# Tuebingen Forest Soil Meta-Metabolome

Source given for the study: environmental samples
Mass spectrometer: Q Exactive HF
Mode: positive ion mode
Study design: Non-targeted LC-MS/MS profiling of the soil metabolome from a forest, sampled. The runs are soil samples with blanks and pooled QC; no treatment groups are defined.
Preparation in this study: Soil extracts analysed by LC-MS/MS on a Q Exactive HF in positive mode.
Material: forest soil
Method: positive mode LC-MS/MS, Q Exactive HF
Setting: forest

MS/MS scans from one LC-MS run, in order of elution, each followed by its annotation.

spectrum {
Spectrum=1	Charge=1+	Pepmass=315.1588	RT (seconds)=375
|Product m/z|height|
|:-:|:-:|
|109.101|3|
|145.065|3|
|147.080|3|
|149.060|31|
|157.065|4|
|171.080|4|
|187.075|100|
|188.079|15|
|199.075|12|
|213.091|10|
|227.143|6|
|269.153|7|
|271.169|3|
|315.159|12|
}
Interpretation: Ion formula C19H23O4+; adduct and structure open. Class: Prenol lipids.
Peaks: 149.060: C9H9O2+ (C10H14O2 lost) | 187.075: C12H11O2+ (C7H12O2 lost) | 199.075: C13H11O2+ (C6H12O2 lost) | 213.091: C14H13O2+ (C5H10O2 lost) | 227.143: C16H19O+ (C3H4O3 lost) | 269.153: C18H21O2+ (CH2O2 lost) | 315.159: C19H23O4+ (precursor)

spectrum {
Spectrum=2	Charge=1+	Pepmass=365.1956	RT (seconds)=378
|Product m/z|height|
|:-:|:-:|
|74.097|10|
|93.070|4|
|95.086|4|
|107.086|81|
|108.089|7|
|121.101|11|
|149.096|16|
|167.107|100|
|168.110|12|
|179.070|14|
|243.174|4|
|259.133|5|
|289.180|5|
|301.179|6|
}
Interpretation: Ion C20H29O6+, likely [M+H]+ of C20H28O6; structure open.
Peaks: 107.086: C8H11+ | 149.096: C10H13O+ | 167.107: C10H15O2+ (C10H14O4 lost) | 179.070: C10H11O3+ (C10H18O3 lost) | 259.133: C16H19O3+ (C4H10O3 lost) | 289.180: C18H25O3+ (C2H4O3 lost) | 301.179: C19H25O3+ (CH2O2 + H2O lost)

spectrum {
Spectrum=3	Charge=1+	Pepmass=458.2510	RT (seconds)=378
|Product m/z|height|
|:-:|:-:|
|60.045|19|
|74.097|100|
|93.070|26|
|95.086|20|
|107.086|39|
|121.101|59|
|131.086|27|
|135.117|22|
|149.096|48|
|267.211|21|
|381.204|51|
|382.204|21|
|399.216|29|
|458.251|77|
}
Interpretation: Ion formula C24H37NNaO6+; adduct and structure open. This ion alone may not settle the call.
Peaks: 60.045: C2H6NO+ | 74.097: C4H12N+ | 93.070: C7H9+ | 95.086: C7H11+ | 107.086: C8H11+ | 149.096: C10H13O+ | 267.211: C20H27+ (C4H10NNaO6 lost) | 381.204: C22H30NaO4+ (C2H7NO2 lost) | 399.216: C22H32NaO5+ (C2H5NO lost) | 458.251: C24H37NNaO6+ (precursor)

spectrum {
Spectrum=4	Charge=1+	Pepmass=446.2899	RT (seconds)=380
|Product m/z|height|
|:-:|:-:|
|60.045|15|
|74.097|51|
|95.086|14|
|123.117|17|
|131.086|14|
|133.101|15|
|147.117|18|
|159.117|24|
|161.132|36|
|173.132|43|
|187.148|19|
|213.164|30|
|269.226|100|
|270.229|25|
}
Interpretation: Ion formula C26H40NO5+; adduct and structure open.
Peaks: 60.045: C2H6NO+ | 74.097: C4H12N+ | 95.086: C7H11+ | 161.132: C12H17+ | 187.148: C14H19+ | 213.164: C16H21+ | 269.226: C20H29+ (C6H11NO5 lost)

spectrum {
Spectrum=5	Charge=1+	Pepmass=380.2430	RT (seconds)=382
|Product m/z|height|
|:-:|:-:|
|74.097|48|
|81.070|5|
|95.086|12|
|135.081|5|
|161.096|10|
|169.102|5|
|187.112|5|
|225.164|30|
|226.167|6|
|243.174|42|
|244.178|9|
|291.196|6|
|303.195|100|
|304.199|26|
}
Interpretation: Ion formula C21H34NO5+; adduct and structure open.
Peaks: 81.070: C6H9+ | 95.086: C7H11+ | 135.081: C9H11O+ | 161.096: C11H13O+ | 169.102: C13H13+ | 187.112: C13H15O+ (C8H19NO4 lost) | 243.174: C17H23O+ (C4H11NO4 lost) | 291.196: C18H27O3+ (C3H7NO2 lost) | 303.195: C19H27O3+ (C2H7NO2 lost)

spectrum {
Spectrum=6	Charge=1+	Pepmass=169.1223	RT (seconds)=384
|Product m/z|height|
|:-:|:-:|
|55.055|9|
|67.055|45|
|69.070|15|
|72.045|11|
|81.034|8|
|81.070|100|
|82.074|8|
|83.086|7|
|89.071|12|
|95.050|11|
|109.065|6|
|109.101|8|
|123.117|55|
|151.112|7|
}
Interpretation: Ion formula C10H17O2+; adduct and structure open.
Peaks: 55.055: C4H7+ (C6H10O2 lost) | 67.055: C5H7+ (C5H10O2 lost) | 69.070: C5H9+ (C5H8O2 lost) | 81.034: C5H5O+ (C5H12O lost) | 81.070: C6H9+ (C4H8O2 lost) | 83.086: C6H11+ (C4H6O2 lost) | 95.050: C6H7O+ (C4H10O lost) | 109.065: C7H9O+ (C3H8O lost) | 109.101: C8H13+ (C2H4O2 lost) | 151.112: C10H15O+ (H2O lost)

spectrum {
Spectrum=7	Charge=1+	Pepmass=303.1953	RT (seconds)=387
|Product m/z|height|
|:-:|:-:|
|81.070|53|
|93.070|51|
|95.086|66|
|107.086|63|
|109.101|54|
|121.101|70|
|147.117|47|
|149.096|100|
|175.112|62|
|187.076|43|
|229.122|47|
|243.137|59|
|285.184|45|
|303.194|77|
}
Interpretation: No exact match. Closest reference: 7-hydroxy-10-(hydroxymethyl)-4,8,11,15-tetramethylbicyclo[11.2.0]pentadeca-4,8,14-trien-6-one, CC1=CC(=O)C(O)C(C)=CC(CO)C(C)CC2C=C(C)C2CC1 ([M+H-H2O]+ 301.2162), shifted by +1.9793 (+O -CH2). That gives C19H27O3+. The scaffold is a hypothesis.
Peaks: 81.070: C6H9+ | 93.070: C7H9+ | 95.086: C7H11+ | 107.086: C8H11+ (C11H16O3 lost) | 109.101: C8H13+ (C11H14O3 lost) | 149.096: C10H13O+ (C9H14O2 lost) | 175.112: C12H15O+ (C7H12O2 lost) | 229.122: C15H17O2+ (C4H10O lost) | 303.194: C19H27O3+ (precursor)

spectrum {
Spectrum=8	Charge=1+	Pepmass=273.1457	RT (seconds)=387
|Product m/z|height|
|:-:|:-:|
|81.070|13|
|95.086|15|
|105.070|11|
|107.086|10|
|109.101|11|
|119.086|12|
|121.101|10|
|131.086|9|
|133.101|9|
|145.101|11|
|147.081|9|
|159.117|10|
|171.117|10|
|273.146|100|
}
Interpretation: Ion formula C15H22NaO3+; adduct and structure open. This ion alone may not settle the call.
Peaks: 81.070: C6H9+ (C9H13NaO3 lost) | 95.086: C7H11+ (C8H11NaO3 lost) | 105.070: C8H9+ (C7H13NaO3 lost) | 107.086: C8H11+ (C7H11NaO3 lost) | 109.101: C8H13+ (C7H9NaO3 lost) | 119.086: C9H11+ (C6H11NaO3 lost) | 273.146: C15H22NaO3+ (precursor)

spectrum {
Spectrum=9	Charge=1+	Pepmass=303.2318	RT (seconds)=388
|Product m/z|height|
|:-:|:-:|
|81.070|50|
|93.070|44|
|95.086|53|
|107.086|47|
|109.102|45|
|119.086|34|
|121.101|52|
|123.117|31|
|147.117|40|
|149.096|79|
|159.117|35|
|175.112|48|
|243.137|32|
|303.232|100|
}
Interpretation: Ion formula C20H31O2+; adduct and structure open.
Peaks: 81.070: C6H9+ | 93.070: C7H9+ | 95.086: C7H11+ | 107.086: C8H11+ (C12H20O2 lost) | 109.102: C8H13+ (C12H18O2 lost) | 119.086: C9H11+ (C11H20O2 lost) | 149.096: C10H13O+ (C10H18O lost) | 175.112: C12H15O+ (C8H16O lost) | 303.232: C20H31O2+ (precursor)

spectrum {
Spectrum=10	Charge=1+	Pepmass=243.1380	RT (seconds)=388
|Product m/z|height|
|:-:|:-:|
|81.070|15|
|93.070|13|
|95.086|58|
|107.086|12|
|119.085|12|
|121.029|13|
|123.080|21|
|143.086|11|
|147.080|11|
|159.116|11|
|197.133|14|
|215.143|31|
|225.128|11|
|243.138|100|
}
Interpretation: Ion formula C16H19O2+; adduct and structure open. Co-elutes with 7, which gives this ion as a fragment: possibly formed in the source.
Peaks: 81.070: C6H9+ (C10H10O2 lost) | 93.070: C7H9+ (C9H10O2 lost) | 95.086: C7H11+ (C9H8O2 lost) | 107.086: C8H11+ (C8H8O2 lost) | 119.085: C9H11+ (C7H8O2 lost) | 121.029: C7H5O2+ (C9H14 lost) | 123.080: C8H11O+ (C8H8O lost) | 143.086: C11H11+ (C5H8O2 lost) | 197.133: C15H17+ (CH2O2 lost) | 215.143: C15H19O+ (CO lost) | 225.128: C16H17O+ (H2O lost) | 243.138: C16H19O2+ (precursor)

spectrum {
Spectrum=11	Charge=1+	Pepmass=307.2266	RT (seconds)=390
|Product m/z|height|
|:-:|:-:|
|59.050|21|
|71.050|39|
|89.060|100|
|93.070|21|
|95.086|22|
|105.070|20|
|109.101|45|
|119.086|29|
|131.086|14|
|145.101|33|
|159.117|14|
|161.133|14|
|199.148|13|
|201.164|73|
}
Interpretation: Ion C19H31O3+, likely [M+H]+ of C19H30O3; structure open.
Peaks: 59.050: C3H7O+ | 71.050: C4H7O+ | 93.070: C7H9+ | 95.086: C7H11+ | 105.070: C8H9+ | 109.101: C8H13+ (C11H18O3 lost) | 119.086: C9H11+ (C10H20O3 lost) | 161.133: C12H17+ (C7H14O3 lost) | 201.164: C15H21+ (C4H10O3 lost)

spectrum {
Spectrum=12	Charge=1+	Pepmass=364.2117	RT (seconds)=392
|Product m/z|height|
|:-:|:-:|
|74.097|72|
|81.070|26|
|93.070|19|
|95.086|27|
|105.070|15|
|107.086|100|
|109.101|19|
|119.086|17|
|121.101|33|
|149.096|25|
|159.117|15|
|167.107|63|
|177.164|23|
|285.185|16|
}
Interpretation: Ion formula C20H30NO5+; adduct and structure open.
Peaks: 81.070: C6H9+ | 93.070: C7H9+ | 95.086: C7H11+ | 105.070: C8H9+ | 107.086: C8H11+ | 109.101: C8H13+ | 119.086: C9H11+ | 149.096: C10H13O+ | 167.107: C10H15O2+ (C10H15NO3 lost) | 177.164: C13H21+ (C7H9NO5 lost) | 285.185: C19H25O2+ (CH5NO3 lost)

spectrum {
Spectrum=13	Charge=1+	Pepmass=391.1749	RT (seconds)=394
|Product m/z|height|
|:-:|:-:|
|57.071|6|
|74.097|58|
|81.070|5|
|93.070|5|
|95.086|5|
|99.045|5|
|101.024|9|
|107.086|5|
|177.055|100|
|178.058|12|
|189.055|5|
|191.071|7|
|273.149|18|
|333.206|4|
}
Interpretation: Ion C21H27O7+, likely [M+H]+ of C21H26O7; structure open.
Peaks: 57.071: C4H9+ | 81.070: C6H9+ | 93.070: C7H9+ | 95.086: C7H11+ | 99.045: C5H7O2+ | 101.024: C4H5O3+ | 107.086: C8H11+ | 177.055: C10H9O3+ | 189.055: C11H9O3+ | 191.071: C11H11O3+ | 273.149: C17H21O3+ (C4H6O4 lost)

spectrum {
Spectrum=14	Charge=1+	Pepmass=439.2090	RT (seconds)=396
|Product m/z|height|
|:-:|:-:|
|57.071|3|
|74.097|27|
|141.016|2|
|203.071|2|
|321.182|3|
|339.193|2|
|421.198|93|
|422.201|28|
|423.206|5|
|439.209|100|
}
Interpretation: Ion C24H32NaO6+, likely [M+Na]+ of C24H32O6; structure open. Class: Prenol lipids.
Peaks: 421.198: C24H30NaO5+ (H2O lost) | 439.209: C24H32NaO6+ (precursor)

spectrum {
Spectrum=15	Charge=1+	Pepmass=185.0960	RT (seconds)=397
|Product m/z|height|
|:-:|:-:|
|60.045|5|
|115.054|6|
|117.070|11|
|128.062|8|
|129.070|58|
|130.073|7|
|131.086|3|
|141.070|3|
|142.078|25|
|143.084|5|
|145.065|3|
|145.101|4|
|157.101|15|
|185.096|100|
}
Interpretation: Ion formula C13H13O+; adduct and structure open.
Peaks: 115.054: C9H7+ (C4H6O lost) | 117.070: C9H9+ (C4H4O lost) | 128.062: C10H8+• | 129.070: C10H9+ (C3H4O lost) | 141.070: C11H9+ (C2H4O lost) | 142.078: C11H10+• | 145.065: C10H9O+ (C3H4 lost) | 185.096: C13H13O+ (precursor)

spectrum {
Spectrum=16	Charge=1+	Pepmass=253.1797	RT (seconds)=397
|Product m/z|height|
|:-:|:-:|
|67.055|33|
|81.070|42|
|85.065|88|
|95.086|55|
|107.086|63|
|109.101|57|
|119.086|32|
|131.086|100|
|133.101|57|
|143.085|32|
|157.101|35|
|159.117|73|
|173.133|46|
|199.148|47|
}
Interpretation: Ion formula C15H25O3+; adduct and structure open.
Peaks: 67.055: C5H7+ (C10H18O3 lost) | 81.070: C6H9+ (C9H16O3 lost) | 85.065: C5H9O+ (C10H16O2 lost) | 95.086: C7H11+ (C8H14O3 lost) | 107.086: C8H11+ (C7H14O3 lost) | 109.101: C8H13+ (C7H12O3 lost) | 119.086: C9H11+ (C6H14O3 lost) | 199.148: C15H19+ (3 H2O lost)

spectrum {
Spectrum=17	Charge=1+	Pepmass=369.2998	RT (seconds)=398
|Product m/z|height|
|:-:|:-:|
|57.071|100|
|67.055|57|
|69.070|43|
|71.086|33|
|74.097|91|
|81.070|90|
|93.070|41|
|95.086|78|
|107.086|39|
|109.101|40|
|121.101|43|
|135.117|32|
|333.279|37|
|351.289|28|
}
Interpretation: Ion formula C22H41O4+; adduct and structure open.
Peaks: 57.071: C4H9+ | 67.055: C5H7+ | 69.070: C5H9+ | 71.086: C5H11+ | 81.070: C6H9+ | 93.070: C7H9+ | 95.086: C7H11+ | 107.086: C8H11+ | 109.101: C8H13+ | 333.279: C22H37O2+ (2 H2O lost) | 351.289: C22H39O3+ (H2O lost)

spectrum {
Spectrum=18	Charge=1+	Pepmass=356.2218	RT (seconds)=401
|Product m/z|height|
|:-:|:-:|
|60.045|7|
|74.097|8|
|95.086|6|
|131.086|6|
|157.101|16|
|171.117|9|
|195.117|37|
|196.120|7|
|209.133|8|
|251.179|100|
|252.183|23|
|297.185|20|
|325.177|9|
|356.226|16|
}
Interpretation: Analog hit: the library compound | C=CC1(C)C=C2C(O)CC3C(C)(C(=O)O)CCCC3(C)C2CC1 | [M+CH3CN+H]+ | delta -4.0313 | -H4. That gives C20H26O3 ([M+CH3CN+H]+). Treat the relationship as a lead only.
Peaks: 95.086: C7H11+ | 195.117: C15H15+ (C7H15NO3 lost) | 209.133: C16H17+ (C6H13NO3 lost) | 251.179: C19H23+ (C3H7NO3 lost) | 297.185: C20H25O2+ (C2H5NO lost) | 356.226: C22H30NO3+ (precursor)

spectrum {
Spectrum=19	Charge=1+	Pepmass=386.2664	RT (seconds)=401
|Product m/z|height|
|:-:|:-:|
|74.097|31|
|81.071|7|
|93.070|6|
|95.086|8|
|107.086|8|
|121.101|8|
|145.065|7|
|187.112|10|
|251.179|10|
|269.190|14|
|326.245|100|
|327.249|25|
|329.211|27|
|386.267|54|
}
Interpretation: Ion C22H37NNaO3+, likely [M+Na]+ of C22H37NO3; structure open.
Peaks: 74.097: C4H12N+ | 81.071: C6H9+ | 93.070: C7H9+ | 95.086: C7H11+ | 107.086: C8H11+ | 145.065: C10H9O+ | 187.112: C13H15O+ (C9H22NNaO2 lost) | 251.179: C19H23+ (C3H14NNaO3 lost) | 269.190: C19H25O+ (C3H12NNaO2 lost) | 326.245: C20H33NNaO+ (C2H4O2 lost) | 386.267: C22H37NNaO3+ (precursor)

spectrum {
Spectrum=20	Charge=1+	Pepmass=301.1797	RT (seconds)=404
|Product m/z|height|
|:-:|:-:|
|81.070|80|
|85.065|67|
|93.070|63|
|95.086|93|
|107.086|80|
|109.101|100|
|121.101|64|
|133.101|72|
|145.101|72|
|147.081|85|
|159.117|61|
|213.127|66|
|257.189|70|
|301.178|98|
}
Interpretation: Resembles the [M+H]+ spectrum of 9-hydroxy-1,4a-dimethyl-7-propan-2-yl-2,3,4,9,10,10a-hexahydrophenanthrene-1-carboxylic acid (CC(C)c1ccc2c(c1)C(O)CC1C(C)(C(=O)O)CCCC21C, m/z 317.2111); the precursor differs by -CH4. So [M+H]+ of C19H24O3. The link is tentative.
Peaks: 81.070: C6H9+ | 93.070: C7H9+ | 95.086: C7H11+ | 107.086: C8H11+ (C11H14O3 lost) | 109.101: C8H13+ (C11H12O3 lost) | 213.127: C15H17O+ (C4H8O2 lost) | 301.178: C19H25O3+ (precursor)

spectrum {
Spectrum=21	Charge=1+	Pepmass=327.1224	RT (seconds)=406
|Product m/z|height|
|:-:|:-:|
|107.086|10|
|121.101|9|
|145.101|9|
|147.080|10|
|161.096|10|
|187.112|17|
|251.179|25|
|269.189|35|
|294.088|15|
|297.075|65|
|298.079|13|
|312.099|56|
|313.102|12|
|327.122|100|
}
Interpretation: Ion C19H19O5+, likely [M+H]+ of C19H18O5; structure open.
Peaks: 107.086: C8H11+ | 161.096: C11H13O+ (C8H6O4 lost) | 187.112: C13H15O+ (C6H4O4 lost) | 294.088: C18H14O4+• | 297.075: C17H13O5+ (C2H6 lost) | 327.122: C19H19O5+ (precursor)

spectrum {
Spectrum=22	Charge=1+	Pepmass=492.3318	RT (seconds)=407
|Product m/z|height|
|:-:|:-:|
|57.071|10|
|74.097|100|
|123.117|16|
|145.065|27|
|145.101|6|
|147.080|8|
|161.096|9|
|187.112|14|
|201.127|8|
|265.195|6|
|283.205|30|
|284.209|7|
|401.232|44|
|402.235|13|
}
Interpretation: Ion formula C28H46NO6+; adduct and structure open.
Peaks: 57.071: C4H9+ | 145.065: C10H9O+ | 161.096: C11H13O+ | 187.112: C13H15O+ | 201.127: C14H17O+ | 265.195: C20H25+ | 283.205: C20H27O+

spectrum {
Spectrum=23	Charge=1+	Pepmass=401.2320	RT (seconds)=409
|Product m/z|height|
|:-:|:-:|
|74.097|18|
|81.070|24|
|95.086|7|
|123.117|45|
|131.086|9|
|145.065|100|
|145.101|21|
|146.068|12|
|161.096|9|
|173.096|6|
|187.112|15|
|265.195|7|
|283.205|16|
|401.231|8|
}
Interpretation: Ion formula C24H33O5+; adduct and structure open.
Peaks: 81.070: C6H9+ | 95.086: C7H11+ | 145.065: C10H9O+ | 161.096: C11H13O+ | 173.096: C12H13O+ | 187.112: C13H15O+ | 265.195: C20H25+ (C4H8O5 lost) | 283.205: C20H27O+ (C4H6O4 lost) | 401.231: C24H33O5+ (precursor)

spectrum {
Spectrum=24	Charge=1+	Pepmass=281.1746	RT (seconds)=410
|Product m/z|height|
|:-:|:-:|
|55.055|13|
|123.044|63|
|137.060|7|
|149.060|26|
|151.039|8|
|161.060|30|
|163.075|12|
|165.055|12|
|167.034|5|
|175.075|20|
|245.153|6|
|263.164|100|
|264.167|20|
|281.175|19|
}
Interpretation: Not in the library, but it fragments like 2-hydroxy-6-nonylbenzoic acid (CCCCCCCCCc1cccc(O)c1C(=O)O) offset by +15.9949 = +O. So [M+H]+ of C16H24O4. Reads as an extra oxygen (hydroxylated or oxidized form).
Peaks: 55.055: C4H7+ | 123.044: C7H7O2+ (C9H18O2 lost) | 137.060: C8H9O2+ (C8H16O2 lost) | 149.060: C9H9O2+ (C7H16O2 lost) | 151.039: C8H7O3+ (C8H18O lost) | 163.075: C10H11O2+ (C6H14O2 lost) | 165.055: C9H9O3+ (C7H16O lost) | 167.034: C8H7O4+ (C8H18 lost) | 245.153: C16H21O2+ (2 H2O lost) | 263.164: C16H23O3+ (H2O lost) | 281.175: C16H25O4+ (precursor)

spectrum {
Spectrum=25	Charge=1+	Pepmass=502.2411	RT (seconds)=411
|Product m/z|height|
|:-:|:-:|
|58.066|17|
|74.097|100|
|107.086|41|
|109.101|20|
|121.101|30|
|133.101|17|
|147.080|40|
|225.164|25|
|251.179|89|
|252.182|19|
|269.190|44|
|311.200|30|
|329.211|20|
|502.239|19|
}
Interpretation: Level 4: C26H30F3N5O2 | [M+H]+.
Peaks: 58.066: C3H8N+ | 74.097: C4H12N+ | 107.086: C8H11+ | 109.101: C8H13+ | 225.164: C17H21+ | 251.179: C19H23+ | 269.190: C19H25O+ | 311.200: C19H25N3O+• | 329.211: C19H27N3O2+• | 502.239: C26H31F3N5O2+ (precursor)

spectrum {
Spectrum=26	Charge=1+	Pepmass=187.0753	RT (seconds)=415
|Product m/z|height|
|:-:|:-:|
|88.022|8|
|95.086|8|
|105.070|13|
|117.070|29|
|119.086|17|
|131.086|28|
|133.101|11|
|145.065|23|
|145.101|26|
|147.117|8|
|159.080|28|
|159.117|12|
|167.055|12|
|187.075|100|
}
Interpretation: Ion formula C12H11O2+; adduct and structure open.
Peaks: 105.070: C8H9+ (C4H2O2 lost) | 117.070: C9H9+ (C3H2O2 lost) | 145.065: C10H9O+ (C2H2O lost) | 159.080: C11H11O+ (CO lost) | 187.075: C12H11O2+ (precursor)

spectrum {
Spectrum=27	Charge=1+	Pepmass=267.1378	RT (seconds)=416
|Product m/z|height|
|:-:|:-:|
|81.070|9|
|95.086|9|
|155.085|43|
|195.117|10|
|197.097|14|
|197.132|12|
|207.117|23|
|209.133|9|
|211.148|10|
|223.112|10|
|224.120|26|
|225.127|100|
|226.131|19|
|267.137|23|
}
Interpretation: Ion formula C18H19O2+; adduct and structure open.
Peaks: 81.070: C6H9+ (C12H10O2 lost) | 95.086: C7H11+ (C11H8O2 lost) | 155.085: C12H11+ (C6H8O2 lost) | 195.117: C15H15+ (C3H4O2 lost) | 197.097: C14H13O+ (C4H6O lost) | 197.132: C15H17+ (C3H2O2 lost) | 207.117: C16H15+ (C2H4O2 lost) | 209.133: C16H17+ (C2H2O2 lost) | 211.148: C16H19+ (C2O2 lost) | 223.112: C16H15O+ (C2H4O lost) | 224.120: C16H16O+• | 225.127: C16H17O+ (C2H2O lost) | 267.137: C18H19O2+ (precursor)

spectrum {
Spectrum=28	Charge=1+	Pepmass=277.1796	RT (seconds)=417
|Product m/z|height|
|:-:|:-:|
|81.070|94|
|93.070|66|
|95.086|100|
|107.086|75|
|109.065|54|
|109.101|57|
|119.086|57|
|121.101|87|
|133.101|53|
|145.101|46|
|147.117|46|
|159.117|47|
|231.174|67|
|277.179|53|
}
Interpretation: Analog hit: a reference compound | C=C1CCC2C(C)(C(=O)O)CCCC2(C)C1CCC(=CCO)CO | [M+H-H2O]+ | delta -42.0470 | -C3H6. That gives C17H25O3+. Treat the relationship as a lead only.
Peaks: 81.070: C6H9+ (C11H16O3 lost) | 93.070: C7H9+ (C10H16O3 lost) | 95.086: C7H11+ (C10H14O3 lost) | 107.086: C8H11+ (C9H14O3 lost) | 109.065: C7H9O+ (C10H16O2 lost) | 109.101: C8H13+ (C9H12O3 lost) | 119.086: C9H11+ (C8H14O3 lost) | 231.174: C16H23O+ (CH2O2 lost) | 277.179: C17H25O3+ (precursor)

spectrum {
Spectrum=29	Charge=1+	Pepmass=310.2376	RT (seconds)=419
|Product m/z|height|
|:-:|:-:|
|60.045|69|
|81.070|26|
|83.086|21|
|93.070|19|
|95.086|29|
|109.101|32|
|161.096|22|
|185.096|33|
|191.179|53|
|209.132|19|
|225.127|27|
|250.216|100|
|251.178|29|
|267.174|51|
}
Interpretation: Ion formula C18H32NO3+; adduct and structure open.
Peaks: 60.045: C2H6NO+ | 81.070: C6H9+ | 83.086: C6H11+ | 93.070: C7H9+ | 95.086: C7H11+ | 109.101: C8H13+ | 161.096: C11H13O+ (C7H19NO2 lost) | 191.179: C14H23+ (C4H9NO3 lost) | 250.216: C16H28NO+ (C2H4O2 lost)

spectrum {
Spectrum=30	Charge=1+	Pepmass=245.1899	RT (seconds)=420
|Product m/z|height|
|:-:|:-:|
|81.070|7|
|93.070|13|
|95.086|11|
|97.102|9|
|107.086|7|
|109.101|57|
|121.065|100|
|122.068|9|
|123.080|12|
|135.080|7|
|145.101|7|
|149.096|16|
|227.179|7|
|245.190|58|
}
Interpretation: Ion formula C17H25O+; adduct and structure open.
Peaks: 81.070: C6H9+ (C11H16O lost) | 93.070: C7H9+ (C10H16O lost) | 95.086: C7H11+ (C10H14O lost) | 97.102: C7H13+ (C10H12O lost) | 107.086: C8H11+ (C9H14O lost) | 109.101: C8H13+ (C9H12O lost) | 121.065: C8H9O+ (C9H16 lost) | 123.080: C8H11O+ (C9H14 lost) | 135.080: C9H11O+ (C8H14 lost) | 149.096: C10H13O+ (C7H12 lost) | 227.179: C17H23+ (H2O lost) | 245.190: C17H25O+ (precursor)

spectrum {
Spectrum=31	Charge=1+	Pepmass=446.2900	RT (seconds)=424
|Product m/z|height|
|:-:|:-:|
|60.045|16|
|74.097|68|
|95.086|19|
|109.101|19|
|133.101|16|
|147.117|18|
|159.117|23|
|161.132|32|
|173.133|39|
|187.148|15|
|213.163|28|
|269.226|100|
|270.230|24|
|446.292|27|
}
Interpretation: Ion formula C26H40NO5+; adduct and structure open.
Peaks: 60.045: C2H6NO+ | 74.097: C4H12N+ | 95.086: C7H11+ | 109.101: C8H13+ | 161.132: C12H17+ | 187.148: C14H19+ | 213.163: C16H21+ | 269.226: C20H29+ (C6H11NO5 lost) | 446.292: C26H40NO5+ (precursor)

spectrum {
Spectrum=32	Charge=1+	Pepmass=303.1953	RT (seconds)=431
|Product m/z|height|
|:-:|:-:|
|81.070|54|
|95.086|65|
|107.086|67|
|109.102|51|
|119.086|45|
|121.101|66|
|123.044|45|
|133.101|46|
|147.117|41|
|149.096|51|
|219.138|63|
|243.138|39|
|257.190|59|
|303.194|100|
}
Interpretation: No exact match. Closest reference: 7-hydroxy-10-(hydroxymethyl)-4,8,11,15-tetramethylbicyclo[11.2.0]pentadeca-4,8,14-trien-6-one, CC1=CC(=O)C(O)C(C)=CC(CO)C(C)CC2C=C(C)C2CC1 ([M+H-H2O]+ 301.2162), shifted by +1.9793 (+O -CH2). That gives C19H27O3+. The link is tentative.
Peaks: 81.070: C6H9+ | 95.086: C7H11+ | 107.086: C8H11+ (C11H16O3 lost) | 109.102: C8H13+ (C11H14O3 lost) | 119.086: C9H11+ (C10H16O3 lost) | 149.096: C10H13O+ (C9H14O2 lost) | 243.138: C16H19O2+ (C3H8O lost) | 257.190: C18H25O+ (CH2O2 lost) | 303.194: C19H27O3+ (precursor)

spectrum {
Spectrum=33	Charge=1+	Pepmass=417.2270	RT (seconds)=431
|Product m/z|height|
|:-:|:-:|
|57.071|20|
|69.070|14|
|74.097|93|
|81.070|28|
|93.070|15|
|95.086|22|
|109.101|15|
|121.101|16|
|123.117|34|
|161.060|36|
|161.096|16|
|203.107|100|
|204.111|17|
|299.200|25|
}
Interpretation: Ion C24H33O6+, likely [M+H]+ of C24H32O6; structure open.
Peaks: 57.071: C4H9+ | 69.070: C5H9+ | 81.070: C6H9+ | 93.070: C7H9+ | 95.086: C7H11+ | 109.101: C8H13+ | 161.060: C10H9O2+ | 161.096: C11H13O+ | 203.107: C13H15O2+ | 299.200: C20H27O2+ (C4H6O4 lost)
